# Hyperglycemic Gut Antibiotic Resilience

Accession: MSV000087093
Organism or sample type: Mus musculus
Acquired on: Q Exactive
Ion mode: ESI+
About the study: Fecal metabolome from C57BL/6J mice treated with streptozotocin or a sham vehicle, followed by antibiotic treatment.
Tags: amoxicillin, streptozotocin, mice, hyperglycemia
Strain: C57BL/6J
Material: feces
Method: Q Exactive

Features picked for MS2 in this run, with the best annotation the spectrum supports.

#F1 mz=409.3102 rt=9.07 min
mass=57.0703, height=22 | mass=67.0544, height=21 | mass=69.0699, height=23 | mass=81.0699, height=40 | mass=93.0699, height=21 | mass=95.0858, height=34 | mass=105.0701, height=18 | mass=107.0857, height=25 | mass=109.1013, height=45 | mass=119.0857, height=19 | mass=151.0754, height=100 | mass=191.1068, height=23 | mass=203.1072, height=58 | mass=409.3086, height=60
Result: Composition C28H41O2+; not identified further. Likely class: Prenol lipids.
Candidates for C28H42O3 [M+H-H2O]+, with the chance of each: 13'-Hydroxy-gamma-tocotrienol, CC(=CCCC(C)=CCCC(C)=CCCC1(C)CCc2cc(O)c(C)c(C)c2O1)CO (0.12); something else (0.88)
Peaks: m/z 57.0703 C4H9+; m/z 67.0544 C5H7+; m/z 69.0699 C5H9+; m/z 81.0699 C6H9+; m/z 93.0699 C7H9+; m/z 95.0858 C7H11+; m/z 105.0701 C8H9+; m/z 107.0857 C8H11+; m/z 109.1013 C8H13+; m/z 119.0857 C9H11+; m/z 151.0754 C9H11O2+; m/z 191.1068 C12H15O2+; m/z 203.1072 C13H15O2+; m/z 409.3086 C28H41O2+ precursor

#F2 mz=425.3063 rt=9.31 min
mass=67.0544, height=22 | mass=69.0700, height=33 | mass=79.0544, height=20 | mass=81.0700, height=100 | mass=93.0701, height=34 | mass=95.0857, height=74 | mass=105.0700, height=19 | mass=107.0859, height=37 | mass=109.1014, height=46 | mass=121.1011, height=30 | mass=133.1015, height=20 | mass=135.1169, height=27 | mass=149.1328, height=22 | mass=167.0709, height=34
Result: Ion C28H41O3+, likely [M+H]+ of C28H40O3; structure open. Likely class: Prenol lipids.
Candidates for C28H40O3 [M+H]+, with the chance of each: COC1=CC(=O)C(C)=C(CC=C(C)CCC=C(C)CCC=C(C)CCC=C(C)C)C1=O (0.45); COC1=CC(=O)C(CC=C(C)CCC=C(C)CCC=C(C)CCC=C(C)C)=C(C)C1=O (in silico) (0.03); something else (0.52)
Peaks: m/z 67.0544 C5H7+; m/z 69.0700 C5H9+; m/z 79.0544 C6H7+; m/z 81.0700 C6H9+; m/z 93.0701 C7H9+; m/z 95.0857 C7H11+; m/z 105.0700 C8H9+; m/z 107.0859 C8H11+; m/z 109.1014 C8H13+; m/z 121.1011 C9H13+; m/z 133.1015 C10H13+; m/z 135.1169 C10H15+; m/z 149.1328 C11H17+; m/z 167.0709 C9H11O3+

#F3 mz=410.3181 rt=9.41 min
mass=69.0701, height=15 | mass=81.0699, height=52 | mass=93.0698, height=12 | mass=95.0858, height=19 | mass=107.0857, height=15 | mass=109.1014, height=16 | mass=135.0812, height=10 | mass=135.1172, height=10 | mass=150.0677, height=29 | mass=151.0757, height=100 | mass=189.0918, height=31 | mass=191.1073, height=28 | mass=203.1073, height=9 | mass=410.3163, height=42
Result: The ion is best explained as C28H42O2+.
Peaks: m/z 69.0701 C5H9+; m/z 81.0699 C6H9+; m/z 93.0698 C7H9+; m/z 95.0858 C7H11+; m/z 107.0857 C8H11+; m/z 109.1014 C8H13+; m/z 135.0812 C9H11O+; m/z 135.1172 C10H15+; m/z 150.0677 C9H10O2+•; m/z 151.0757 C9H11O2+; m/z 189.0918 C12H13O2+; m/z 191.1073 C12H15O2+; m/z 203.1073 C13H15O2+; m/z 410.3163 C28H42O2+ precursor

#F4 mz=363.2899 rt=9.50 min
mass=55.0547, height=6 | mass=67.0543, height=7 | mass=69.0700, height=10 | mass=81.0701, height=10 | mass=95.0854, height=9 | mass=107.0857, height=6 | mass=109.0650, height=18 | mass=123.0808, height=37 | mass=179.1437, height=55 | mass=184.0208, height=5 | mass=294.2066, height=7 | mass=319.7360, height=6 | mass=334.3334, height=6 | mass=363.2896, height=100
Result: Composition C23H39O3+; not identified further. Likely class: Fatty Acyls.
Peaks: m/z 55.0547 C4H7+; m/z 67.0543 C5H7+; m/z 69.0700 C5H9+; m/z 81.0701 C6H9+; m/z 95.0854 C7H11+; m/z 107.0857 C8H11+; m/z 109.0650 C7H9O+; m/z 123.0808 C8H11O+; m/z 179.1437 C12H19O+; m/z 363.2896 C23H39O3+ precursor

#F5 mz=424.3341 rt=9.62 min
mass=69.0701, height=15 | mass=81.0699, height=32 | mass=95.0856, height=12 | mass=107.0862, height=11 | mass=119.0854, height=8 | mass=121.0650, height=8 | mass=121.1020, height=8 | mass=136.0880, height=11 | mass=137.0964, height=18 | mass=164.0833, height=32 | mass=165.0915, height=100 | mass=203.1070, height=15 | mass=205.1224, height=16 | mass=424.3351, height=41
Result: Precursor ion composition C29H44O2+; no structure assigned.
Peaks: m/z 69.0701 C5H9+; m/z 81.0699 C6H9+; m/z 95.0856 C7H11+; m/z 107.0862 C8H11+; m/z 119.0854 C9H11+; m/z 121.0650 C8H9O+; m/z 121.1020 C9H13+; m/z 136.0880 C9H12O+•; m/z 137.0964 C9H13O+; m/z 164.0833 C10H12O2+•; m/z 165.0915 C10H13O2+; m/z 203.1070 C13H15O2+; m/z 205.1224 C13H17O2+; m/z 424.3351 C29H44O2+ precursor

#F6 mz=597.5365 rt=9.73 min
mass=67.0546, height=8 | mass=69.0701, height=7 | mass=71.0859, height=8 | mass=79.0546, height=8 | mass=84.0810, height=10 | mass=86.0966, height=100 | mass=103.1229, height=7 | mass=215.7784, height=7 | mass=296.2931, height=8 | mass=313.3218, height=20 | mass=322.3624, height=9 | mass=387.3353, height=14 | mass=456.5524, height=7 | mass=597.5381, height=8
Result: Best formula C39H68N2O2 as [M+H]+; not identified further.
Peaks: m/z 67.0546 C5H7+; m/z 69.0701 C5H9+; m/z 71.0859 C5H11+; m/z 79.0546 C6H7+; m/z 84.0810 C5H10N+; m/z 86.0966 C5H12N+; m/z 103.1229 C5H15N2+; m/z 313.3218 C19H41N2O+; m/z 597.5381 C39H69N2O2+ precursor

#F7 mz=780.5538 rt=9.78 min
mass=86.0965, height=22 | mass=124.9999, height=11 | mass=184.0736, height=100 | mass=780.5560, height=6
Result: phosphatidylcholine; PC 36:5; C44H78NO8P; [M+H]+.
Peaks: m/z 86.0965 C5H12N+; m/z 124.9999 C2H6O4P+; m/z 184.0736 C5H15NO4P+; m/z 780.5560 C44H79NO8P+ precursor

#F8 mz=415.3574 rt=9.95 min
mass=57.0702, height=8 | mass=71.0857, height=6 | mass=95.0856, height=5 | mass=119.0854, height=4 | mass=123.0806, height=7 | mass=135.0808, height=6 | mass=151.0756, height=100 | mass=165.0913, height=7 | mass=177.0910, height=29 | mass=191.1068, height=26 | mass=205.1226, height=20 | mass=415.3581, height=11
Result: Composition C28H47O2+; not identified further.
Candidates for C28H46O2 [M+H]+, with the chance of each: CC(C)=CCCC(C)CCCC(C)CCCC1(C)CCc2cc(O)c(C)c(C)c2O1 (0.15); CC(C)=CCCC(C)CCCC(C)CCCC1(C)CCc2c(C)c(O)cc(C)c2O1 (0.07); something else (0.78)
Peaks: m/z 57.0702 C4H9+; m/z 71.0857 C5H11+; m/z 95.0856 C7H11+; m/z 119.0854 C9H11+; m/z 123.0806 C8H11O+; m/z 135.0808 C9H11O+; m/z 151.0756 C9H11O2+; m/z 165.0913 C10H13O2+; m/z 177.0910 C11H13O2+; m/z 191.1068 C12H15O2+; m/z 205.1226 C13H17O2+; m/z 415.3581 C28H47O2+ precursor

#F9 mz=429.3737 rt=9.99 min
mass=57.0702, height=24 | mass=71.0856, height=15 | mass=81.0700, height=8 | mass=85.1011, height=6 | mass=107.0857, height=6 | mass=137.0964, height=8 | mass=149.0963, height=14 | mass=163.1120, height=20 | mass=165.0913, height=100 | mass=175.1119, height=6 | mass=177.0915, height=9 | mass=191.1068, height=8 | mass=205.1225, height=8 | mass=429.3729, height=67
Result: Best ion formula, uncertain: C29H49O2+. Likely class: Prenol lipids.
Peaks: m/z 57.0702 C4H9+; m/z 71.0856 C5H11+; m/z 81.0700 C6H9+; m/z 85.1011 C6H13+; m/z 107.0857 C8H11+; m/z 137.0964 C9H13O+; m/z 149.0963 C10H13O+; m/z 163.1120 C11H15O+; m/z 165.0913 C10H13O2+; m/z 175.1119 C12H15O+; m/z 177.0915 C11H13O2+; m/z 191.1068 C12H15O2+; m/z 205.1225 C13H17O2+; m/z 429.3729 C29H49O2+ precursor
